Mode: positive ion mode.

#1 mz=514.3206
strong (>30%): 89.060 [C4H9O2+] 133.087 155.097 166.091 177.110 215.129 [C11H19O4+]
medium (5-30%): 80.052 102.067 117.091 [C6H13O2+] 124.077 125.088 131.065 178.118 188.105 210.117 221.134 232.130 260.159 347.205 479.285 [C23H43O10+ (loss of H2O + NH3)] 497.292 [C23H45O11+ (loss of NH3)] 511.273
Call: Composition C23H48NO11+; not identified further. (p = 0.95). It comes off at 3.9 min.

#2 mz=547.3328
strong (>30%): 89.059 [C4H9O2+] 133.085 [C6H13O3+] 177.112 [C8H17O4+] 547.333 [precursor]
medium (5-30%): 87.043 [C4H7O2+] 134.089 221.138 [C10H21O5+] 265.165 [C12H25O6+] 309.191 [C14H29O7+] 503.304 [C22H47O12+ (loss of C2H4O)]
weak (<5%): 90.062 131.069 [C6H11O3+] 175.096 [C8H15O4+] 178.115 219.121 283.175 327.200 353.216 [C16H33O8+ (loss of C8H18O5)] 371.229 397.243 415.254 459.281 [C20H43O11+ (loss of C4H8O2)]
Call: Composition C24H51O13+; not identified further. Class: Organooxygen compounds. (p = 0.99). It comes off at 3.1 min.

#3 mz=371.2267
strong (>30%): 89.059 [C4H9O2+] 133.086 [C6H13O3+] 177.112 [C8H17O4+ (loss of C8H18O5)] 371.228 [precursor]
medium (5-30%): 134.090 221.139 [C10H21O5+ (loss of C6H14O4)] 283.175 [C12H27O7+ (loss of C4H8O2)] 327.199 [C14H31O8+ (loss of C2H4O)]
weak (<5%): 87.044 [C4H7O2+] 90.064 107.072 178.117 195.120 239.148 265.168
Call: Composition C16H35O9+; not identified further. Class: Organooxygen compounds. (p = 0.99). It comes off at 2.7 min.

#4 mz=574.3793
strong (>30%): 133.087 143.106 [C8H15O2+] 177.112 [C8H17O4+] 574.377 [precursor]
medium (5-30%): 89.057 108.927 124.080 156.099 166.073 192.111 199.126 219.117 [C17H15+] 254.140 [C13H20NO4+] 265.148 273.039 287.176 301.155 556.250 557.354 [C26H53O12+ (loss of NH3)] 558.376 572.037 572.320
Call: Composition C26H56NO12+; not identified further. (p = 0.93). It comes off at 4.5 min.

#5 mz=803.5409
strong (>30%): 413.264 [C24H38NaO4+]
medium (5-30%): 89.059 171.139 185.140 355.261 392.296 413.225 413.826 414.269 487.185 803.534 [precursor]
weak (<5%): 199.128 310.264 325.079 327.216 374.285 415.273 431.274 434.226 463.033 484.273 796.758
Call: Composition C48H76NaO8+; not identified further. (p = 0.97). It comes off at 5.2 min.

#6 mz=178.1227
strong (>30%): 178.121 [precursor]
medium (5-30%): 91.055 [C7H7+ (loss of C4H9NO)] 119.049 [C8H7O+ (loss of C3H9N)]
weak (<5%): 135.088 172.954
Call: Composition C11H16NO+; not identified further. (p = 1.00). It comes off at 5.5 min.

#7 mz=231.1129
strong (>30%): 158.096 [C11H12N+ (loss of C2H3NO2)] 188.072 214.085 [C13H12NO2+ (loss of NH3)] 231.112 [precursor]
medium (5-30%): 130.067 144.082 154.068 156.079 157.088 159.097 168.080 [C12H10N+ (loss of CH5NO2)] 215.087
weak (<5%): 118.062 131.079 143.076 146.061 [C9H8NO+ (loss of C4H7NO)] 167.074 170.060 [C11H8NO+ (loss of C2H7NO)] 170.095 [C12H12N+ (loss of CH3NO2)] 183.990 187.122 [C12H15N2+ (loss of CO2)] 188.125
Call: Neutral formula C13H14N2O2 ([M+H]+); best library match Tetrahydroharman-3-carboxylic acid, SMILES CC1NC(C(=O)O)Cc2c1[nH]c1ccccc21. Compound class: Alkaloids and derivatives / Harmala alkaloids. It comes off at 2.5 min.

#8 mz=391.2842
strong (>30%): 309.258 [C23H33+ (loss of CH6O4)] 355.263 [C24H35O2+ (loss of 2 H2O)] 373.273 [C24H37O3+ (loss of H2O)]
medium (5-30%): 145.102 [C11H13+] 199.150 201.163 [C15H21+ (loss of C9H18O4)] 213.164 [C16H21+ (loss of C8H18O4)] 215.176 245.152 [C16H21O2+ (loss of C8H18O2)] 310.260 337.251 [C24H33O+ (loss of 3 H2O)] 356.269 [C24H36O2+•] 374.276 391.282 [precursor]
weak (<5%): 119.086 121.102 147.119 149.130 163.149 [C12H19+] 169.103 171.115 319.245
Call: [M+H]+, C24H38O4, CC(CCC(=O)O)C1CCC2C3CCC4CC(O)CCC4(C)C3CC(=O)C12C, 12-Ketolithocholic acid [level 2]. Class: Lipids and lipid-like molecules / Steroids and steroid derivatives. It comes off at 5.2 min.

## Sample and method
Organism: Homo sapiens
Instrument: maXis impact HD
This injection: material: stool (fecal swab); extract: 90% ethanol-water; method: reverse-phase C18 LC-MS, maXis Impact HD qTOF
Study: American Gut Phase 1 - Metabolomics
Tags: human, stool, fecal, metabolome
MassIVE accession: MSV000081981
